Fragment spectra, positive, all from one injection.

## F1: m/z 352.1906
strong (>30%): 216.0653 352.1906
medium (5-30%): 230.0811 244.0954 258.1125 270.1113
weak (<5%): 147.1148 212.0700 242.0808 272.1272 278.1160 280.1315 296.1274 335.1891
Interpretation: Ion formula C22H26NO3+; adduct and structure open. RT 14.4 min.
Peak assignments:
  352.1906 = precursor
  296.1274 = C18H18NO3+
  280.1315 = C18H18NO2+
  278.1160 = C18H16NO2+
  272.1272 = C16H18NO3+
  270.1113 = C16H16NO3+
  258.1125 = C15H16NO3+
  244.0954 = C14H14NO3+
  230.0811 = C13H12NO3+
  216.0653 = C12H10NO3+
  212.0700 = C13H10NO2+

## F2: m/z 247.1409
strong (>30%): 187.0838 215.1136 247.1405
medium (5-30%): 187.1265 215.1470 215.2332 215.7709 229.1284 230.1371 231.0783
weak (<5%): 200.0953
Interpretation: Ion formula C12H20N2NaO2+; adduct and structure open. Likely class: Diazines. Another ion of the same compound would help confirm this. RT 14.5 min.
Peak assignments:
  247.1405 = precursor
  230.1371 = C12H19N2NaO+•
  215.1136 = C11H16N2NaO+
  187.0838 = C9H12N2NaO+

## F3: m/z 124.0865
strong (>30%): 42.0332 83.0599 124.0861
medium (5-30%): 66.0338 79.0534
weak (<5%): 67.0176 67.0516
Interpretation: Ion formula C6H10N3+; adduct and structure open. RT 14.6 min.
Peak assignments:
  124.0861 = precursor
  83.0599 = C4H7N2+
  66.0338 = C4H4N+
  42.0332 = C2H4N+

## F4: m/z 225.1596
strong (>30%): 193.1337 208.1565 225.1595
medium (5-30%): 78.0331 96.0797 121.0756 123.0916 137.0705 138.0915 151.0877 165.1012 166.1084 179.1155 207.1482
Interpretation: Ion formula C12H21N2O2+; adduct and structure open. Likely class: Diazines. RT 14.3 min.
Peak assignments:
  225.1595 = precursor
  208.1565 = C12H20N2O+•
  207.1482 = C12H19N2O+
  193.1337 = C11H17N2O+
  165.1012 = C9H13N2O+
  138.0915 = C8H12NO+
  137.0705 = C7H9N2O+
  123.0916 = C7H11N2+
  121.0756 = C7H9N2+
  96.0797 = C6H10N+
  78.0331 = C5H4N+

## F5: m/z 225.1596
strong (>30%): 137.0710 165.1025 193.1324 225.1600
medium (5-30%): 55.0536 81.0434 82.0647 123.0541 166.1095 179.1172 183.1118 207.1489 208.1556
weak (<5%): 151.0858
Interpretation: Ion formula C12H21N2O2+; adduct and structure open. Likely class: Diazines. RT 14.3 min.
Peak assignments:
  225.1600 = precursor
  208.1556 = C12H20N2O+•
  207.1489 = C12H19N2O+
  193.1324 = C11H17N2O+
  183.1118 = C9H15N2O2+
  179.1172 = C10H15N2O+
  165.1025 = C9H13N2O+
  151.0858 = C8H11N2O+
  137.0710 = C7H9N2O+
  123.0541 = C6H7N2O+
  82.0647 = C5H8N+
  55.0536 = C4H7+

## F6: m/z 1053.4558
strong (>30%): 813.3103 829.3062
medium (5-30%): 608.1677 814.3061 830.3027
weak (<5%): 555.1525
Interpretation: No annotation. RT 14.4 min.

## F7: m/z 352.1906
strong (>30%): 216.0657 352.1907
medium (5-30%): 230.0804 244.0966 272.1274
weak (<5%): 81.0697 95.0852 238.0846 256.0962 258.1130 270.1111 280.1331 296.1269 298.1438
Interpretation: Ion formula C22H26NO3+; adduct and structure open. RT 14.3 min.
Peak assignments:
  352.1907 = precursor
  298.1438 = C18H20NO3+
  296.1269 = C18H18NO3+
  280.1331 = C18H18NO2+
  272.1274 = C16H18NO3+
  270.1111 = C16H16NO3+
  258.1130 = C15H16NO3+
  256.0962 = C15H14NO3+
  244.0966 = C14H14NO3+
  238.0846 = C15H12NO2+
  230.0804 = C13H12NO3+
  216.0657 = C12H10NO3+
  95.0852 = C7H11+
  81.0697 = C6H9+

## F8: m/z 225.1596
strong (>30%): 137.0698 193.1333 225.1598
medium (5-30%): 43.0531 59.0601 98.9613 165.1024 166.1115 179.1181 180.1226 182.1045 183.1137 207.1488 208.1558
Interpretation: Ion formula C12H21N2O2+; adduct and structure open. RT 14.4 min.
Peak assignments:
  225.1598 = precursor
  208.1558 = C12H20N2O+•
  207.1488 = C12H19N2O+
  193.1333 = C11H17N2O+
  182.1045 = C9H14N2O2+•
  179.1181 = C10H15N2O+
  165.1024 = C9H13N2O+
  137.0698 = C7H9N2O+
  59.0601 = C2H7N2+
  43.0531 = C3H7+

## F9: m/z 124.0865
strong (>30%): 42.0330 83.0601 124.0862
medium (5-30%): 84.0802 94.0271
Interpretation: Ion formula C6H10N3+; adduct and structure open. Likely class: Organonitrogen compounds. RT 14.5 min.
Peak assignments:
  124.0862 = precursor
  84.0802 = C5H10N+
  83.0601 = C4H7N2+
  42.0330 = C2H4N+

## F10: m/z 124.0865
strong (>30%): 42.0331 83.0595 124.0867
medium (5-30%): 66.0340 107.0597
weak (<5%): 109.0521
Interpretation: Ion formula C6H10N3+; adduct and structure open. RT 14.3 min.
Peak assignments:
  124.0867 = precursor
  107.0597 = C6H7N2+
  83.0595 = C4H7N2+
  66.0340 = C4H4N+
  42.0331 = C2H4N+

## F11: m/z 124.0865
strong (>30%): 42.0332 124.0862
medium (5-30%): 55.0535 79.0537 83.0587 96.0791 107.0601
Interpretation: Ion formula C6H10N3+; adduct and structure open. RT 14.6 min.
Peak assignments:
  124.0862 = precursor
  107.0601 = C6H7N2+
  55.0535 = C4H7+
  42.0332 = C2H4N+

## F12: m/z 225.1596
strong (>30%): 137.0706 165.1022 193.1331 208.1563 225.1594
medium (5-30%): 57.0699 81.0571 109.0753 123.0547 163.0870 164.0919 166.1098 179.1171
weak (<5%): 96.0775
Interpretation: Ion formula C12H21N2O2+; adduct and structure open. Likely class: Diazines. RT 14.3 min.
Peak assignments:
  225.1594 = precursor
  208.1563 = C12H20N2O+•
  193.1331 = C11H17N2O+
  179.1171 = C10H15N2O+
  166.1098 = C9H14N2O+•
  165.1022 = C9H13N2O+
  163.0870 = C9H11N2O+
  137.0706 = C7H9N2O+
  123.0547 = C6H7N2O+
  109.0753 = C6H9N2+
  57.0699 = C4H9+

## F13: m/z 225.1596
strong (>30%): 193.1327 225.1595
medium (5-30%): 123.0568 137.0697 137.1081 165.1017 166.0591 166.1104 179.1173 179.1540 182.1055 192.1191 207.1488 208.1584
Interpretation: Ion formula C12H21N2O2+; adduct and structure open. Likely class: Diazines. RT 14.6 min.
Peak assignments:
  225.1595 = precursor
  207.1488 = C12H19N2O+
  193.1327 = C11H17N2O+
  182.1055 = C9H14N2O2+•
  179.1540 = C11H19N2+
  179.1173 = C10H15N2O+
  166.1104 = C9H14N2O+•
  165.1017 = C9H13N2O+
  137.0697 = C7H9N2O+

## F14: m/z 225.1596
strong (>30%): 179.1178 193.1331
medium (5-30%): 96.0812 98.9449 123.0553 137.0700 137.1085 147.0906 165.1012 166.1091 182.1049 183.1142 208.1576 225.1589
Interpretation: Ion formula C12H21N2O2+; adduct and structure open. RT 14.5 min.
Peak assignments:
  225.1589 = precursor
  208.1576 = C12H20N2O+•
  193.1331 = C11H17N2O+
  182.1049 = C9H14N2O2+•
  179.1178 = C10H15N2O+
  166.1091 = C9H14N2O+•
  165.1012 = C9H13N2O+
  147.0906 = C9H11N2+
  137.0700 = C7H9N2O+
  123.0553 = C6H7N2O+
  96.0812 = C6H10N+

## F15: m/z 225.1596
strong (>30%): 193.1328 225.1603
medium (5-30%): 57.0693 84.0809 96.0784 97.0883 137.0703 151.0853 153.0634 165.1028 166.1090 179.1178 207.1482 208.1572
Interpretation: Ion formula C12H21N2O2+; adduct and structure open. Likely class: Diazines. RT 14.5 min.
Peak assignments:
  225.1603 = precursor
  208.1572 = C12H20N2O+•
  207.1482 = C12H19N2O+
  193.1328 = C11H17N2O+
  179.1178 = C10H15N2O+
  166.1090 = C9H14N2O+•
  165.1028 = C9H13N2O+
  151.0853 = C8H11N2O+
  137.0703 = C7H9N2O+
  84.0809 = C5H10N+
  57.0693 = C4H9+

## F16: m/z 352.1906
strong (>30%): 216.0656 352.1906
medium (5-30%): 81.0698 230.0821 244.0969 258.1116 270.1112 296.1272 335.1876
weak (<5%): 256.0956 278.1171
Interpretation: Ion formula C22H26NO3+; adduct and structure open. RT 14.3 min.
Peak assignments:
  352.1906 = precursor
  296.1272 = C18H18NO3+
  278.1171 = C18H16NO2+
  270.1112 = C16H16NO3+
  258.1116 = C15H16NO3+
  244.0969 = C14H14NO3+
  230.0821 = C13H12NO3+
  216.0656 = C12H10NO3+
  81.0698 = C6H9+

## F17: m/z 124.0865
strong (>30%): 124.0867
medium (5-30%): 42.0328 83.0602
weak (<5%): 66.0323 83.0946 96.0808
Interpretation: Ion formula C6H10N3+; adduct and structure open. RT 14.4 min.
Peak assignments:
  124.0867 = precursor
  83.0602 = C4H7N2+
  42.0328 = C2H4N+

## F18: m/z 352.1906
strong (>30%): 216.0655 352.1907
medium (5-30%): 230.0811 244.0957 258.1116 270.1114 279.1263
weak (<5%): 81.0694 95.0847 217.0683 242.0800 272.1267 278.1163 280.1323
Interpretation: Ion formula C22H26NO3+; adduct and structure open. RT 14.6 min.
Peak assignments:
  352.1907 = precursor
  270.1114 = C16H16NO3+
  258.1116 = C15H16NO3+
  244.0957 = C14H14NO3+
  230.0811 = C13H12NO3+
  216.0655 = C12H10NO3+
  95.0847 = C7H11+
  81.0694 = C6H9+

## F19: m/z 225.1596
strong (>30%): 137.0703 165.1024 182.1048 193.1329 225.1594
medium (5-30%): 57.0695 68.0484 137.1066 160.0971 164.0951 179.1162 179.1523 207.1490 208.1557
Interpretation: Ion formula C12H21N2O2+; adduct and structure open. Likely class: Diazines. RT 14.4 min.
Peak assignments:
  225.1594 = precursor
  208.1557 = C12H20N2O+•
  207.1490 = C12H19N2O+
  193.1329 = C11H17N2O+
  182.1048 = C9H14N2O2+•
  179.1162 = C10H15N2O+
  165.1024 = C9H13N2O+
  137.1066 = C8H13N2+
  137.0703 = C7H9N2O+
  68.0484 = C4H6N+
  57.0695 = C4H9+

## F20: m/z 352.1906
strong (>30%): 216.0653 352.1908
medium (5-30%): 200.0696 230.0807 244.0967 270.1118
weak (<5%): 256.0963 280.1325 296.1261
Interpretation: Ion formula C22H26NO3+; adduct and structure open. RT 14.3 min.
Peak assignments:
  352.1908 = precursor
  296.1261 = C18H18NO3+
  270.1118 = C16H16NO3+
  244.0967 = C14H14NO3+
  230.0807 = C13H12NO3+
  216.0653 = C12H10NO3+
  200.0696 = C12H10NO2+

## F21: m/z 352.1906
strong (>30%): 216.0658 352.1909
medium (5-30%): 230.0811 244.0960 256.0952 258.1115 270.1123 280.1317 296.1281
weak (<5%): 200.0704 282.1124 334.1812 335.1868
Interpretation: Ion formula C22H26NO3+; adduct and structure open. RT 14.4 min.
Peak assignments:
  352.1909 = precursor
  296.1281 = C18H18NO3+
  282.1124 = C17H16NO3+
  280.1317 = C18H18NO2+
  270.1123 = C16H16NO3+
  258.1115 = C15H16NO3+
  256.0952 = C15H14NO3+
  244.0960 = C14H14NO3+
  230.0811 = C13H12NO3+
  216.0658 = C12H10NO3+

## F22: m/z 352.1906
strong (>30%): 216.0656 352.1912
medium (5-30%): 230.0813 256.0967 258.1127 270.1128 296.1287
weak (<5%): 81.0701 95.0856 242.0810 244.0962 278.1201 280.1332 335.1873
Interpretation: Ion formula C22H26NO3+; adduct and structure open. RT 14.6 min.
Peak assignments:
  352.1912 = precursor
  296.1287 = C18H18NO3+
  270.1128 = C16H16NO3+
  258.1127 = C15H16NO3+
  256.0967 = C15H14NO3+
  244.0962 = C14H14NO3+
  242.0810 = C14H12NO3+
  230.0813 = C13H12NO3+
  216.0656 = C12H10NO3+
  95.0856 = C7H11+
  81.0701 = C6H9+

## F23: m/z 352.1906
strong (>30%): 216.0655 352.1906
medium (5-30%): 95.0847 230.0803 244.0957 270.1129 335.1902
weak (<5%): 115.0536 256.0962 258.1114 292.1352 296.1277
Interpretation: Ion formula C22H26NO3+; adduct and structure open. RT 14.5 min.
Peak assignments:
  352.1906 = precursor
  270.1129 = C16H16NO3+
  258.1114 = C15H16NO3+
  256.0962 = C15H14NO3+
  244.0957 = C14H14NO3+
  230.0803 = C13H12NO3+
  216.0655 = C12H10NO3+
  95.0847 = C7H11+

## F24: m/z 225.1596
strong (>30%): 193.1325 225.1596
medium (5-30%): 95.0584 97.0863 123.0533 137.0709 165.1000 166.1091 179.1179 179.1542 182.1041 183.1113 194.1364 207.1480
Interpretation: Ion formula C12H21N2O2+; adduct and structure open. Likely class: Diazines. RT 14.3 min.
Peak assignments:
  225.1596 = precursor
  207.1480 = C12H19N2O+
  193.1325 = C11H17N2O+
  183.1113 = C9H15N2O2+
  179.1542 = C11H19N2+
  179.1179 = C10H15N2O+
  166.1091 = C9H14N2O+•
  137.0709 = C7H9N2O+

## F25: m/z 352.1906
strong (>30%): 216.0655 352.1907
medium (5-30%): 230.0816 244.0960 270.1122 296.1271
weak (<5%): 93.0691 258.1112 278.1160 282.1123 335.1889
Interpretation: Ion formula C22H26NO3+; adduct and structure open. RT 14.5 min.
Peak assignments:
  352.1907 = precursor
  296.1271 = C18H18NO3+
  282.1123 = C17H16NO3+
  270.1122 = C16H16NO3+
  244.0960 = C14H14NO3+
  230.0816 = C13H12NO3+
  216.0655 = C12H10NO3+

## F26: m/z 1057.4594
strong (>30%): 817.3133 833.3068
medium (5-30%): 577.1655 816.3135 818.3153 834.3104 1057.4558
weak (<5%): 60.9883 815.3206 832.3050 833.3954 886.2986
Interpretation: No annotation. RT 14.3 min.

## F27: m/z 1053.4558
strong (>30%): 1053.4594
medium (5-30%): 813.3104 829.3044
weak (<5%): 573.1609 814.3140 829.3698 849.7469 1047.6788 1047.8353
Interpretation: No annotation. RT 14.3 min.

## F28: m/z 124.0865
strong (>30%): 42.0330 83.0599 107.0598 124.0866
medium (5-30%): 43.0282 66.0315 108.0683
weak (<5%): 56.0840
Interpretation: Ion formula C6H10N3+; adduct and structure open. RT 14.5 min.
Peak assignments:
  124.0866 = precursor
  108.0683 = C6H8N2+•
  107.0598 = C6H7N2+
  83.0599 = C4H7N2+
  42.0330 = C2H4N+

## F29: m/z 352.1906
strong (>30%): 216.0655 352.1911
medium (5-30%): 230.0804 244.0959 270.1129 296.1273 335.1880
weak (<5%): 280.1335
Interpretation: Ion formula C22H26NO3+; adduct and structure open. RT 14.6 min.
Peak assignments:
  352.1911 = precursor
  296.1273 = C18H18NO3+
  280.1335 = C18H18NO2+
  270.1129 = C16H16NO3+
  244.0959 = C14H14NO3+
  230.0804 = C13H12NO3+
  216.0655 = C12H10NO3+

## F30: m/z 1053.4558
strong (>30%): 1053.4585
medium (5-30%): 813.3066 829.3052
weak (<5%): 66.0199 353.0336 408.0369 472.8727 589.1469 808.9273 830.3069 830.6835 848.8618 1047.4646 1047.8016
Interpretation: Not annotated. RT 14.4 min.

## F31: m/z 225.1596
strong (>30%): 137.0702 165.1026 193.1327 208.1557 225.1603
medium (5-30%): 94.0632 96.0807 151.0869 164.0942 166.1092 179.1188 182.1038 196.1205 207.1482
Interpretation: Ion formula C12H21N2O2+; adduct and structure open. Likely class: Diazines. RT 14.6 min.
Peak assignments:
  225.1603 = precursor
  208.1557 = C12H20N2O+•
  207.1482 = C12H19N2O+
  196.1205 = C10H16N2O2+•
  193.1327 = C11H17N2O+
  182.1038 = C9H14N2O2+•
  166.1092 = C9H14N2O+•
  165.1026 = C9H13N2O+
  164.0942 = C9H12N2O+•
  151.0869 = C8H11N2O+
  137.0702 = C7H9N2O+
  96.0807 = C6H10N+

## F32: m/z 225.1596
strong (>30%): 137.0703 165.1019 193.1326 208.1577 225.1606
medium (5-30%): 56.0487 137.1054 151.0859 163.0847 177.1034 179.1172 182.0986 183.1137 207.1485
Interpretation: Ion formula C12H21N2O2+; adduct and structure open. Likely class: Diazines. RT 14.4 min.
Peak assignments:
  225.1606 = precursor
  208.1577 = C12H20N2O+•
  207.1485 = C12H19N2O+
  193.1326 = C11H17N2O+
  179.1172 = C10H15N2O+
  165.1019 = C9H13N2O+
  151.0859 = C8H11N2O+
  137.0703 = C7H9N2O+
  56.0487 = C3H6N+

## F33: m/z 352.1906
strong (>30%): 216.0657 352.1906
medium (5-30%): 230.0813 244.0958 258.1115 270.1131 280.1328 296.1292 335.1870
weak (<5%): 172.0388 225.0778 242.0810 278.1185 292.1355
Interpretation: Ion formula C22H26NO3+; adduct and structure open. RT 14.4 min.
Peak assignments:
  352.1906 = precursor
  296.1292 = C18H18NO3+
  280.1328 = C18H18NO2+
  278.1185 = C18H16NO2+
  270.1131 = C16H16NO3+
  258.1115 = C15H16NO3+
  244.0958 = C14H14NO3+
  242.0810 = C14H12NO3+
  230.0813 = C13H12NO3+
  216.0657 = C12H10NO3+

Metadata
Species: Aspergillus section Flavi
Acquired on: Agilent Quadrupole Time-of-Flight LC/MS
Preparation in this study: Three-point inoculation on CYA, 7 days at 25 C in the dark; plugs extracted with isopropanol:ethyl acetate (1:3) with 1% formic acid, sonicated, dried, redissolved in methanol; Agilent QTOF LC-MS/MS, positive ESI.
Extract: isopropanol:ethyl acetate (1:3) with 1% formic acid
Time: 7 days
Material: agar culture plugs
Medium: Czapek yeast agar (CYA)
Study: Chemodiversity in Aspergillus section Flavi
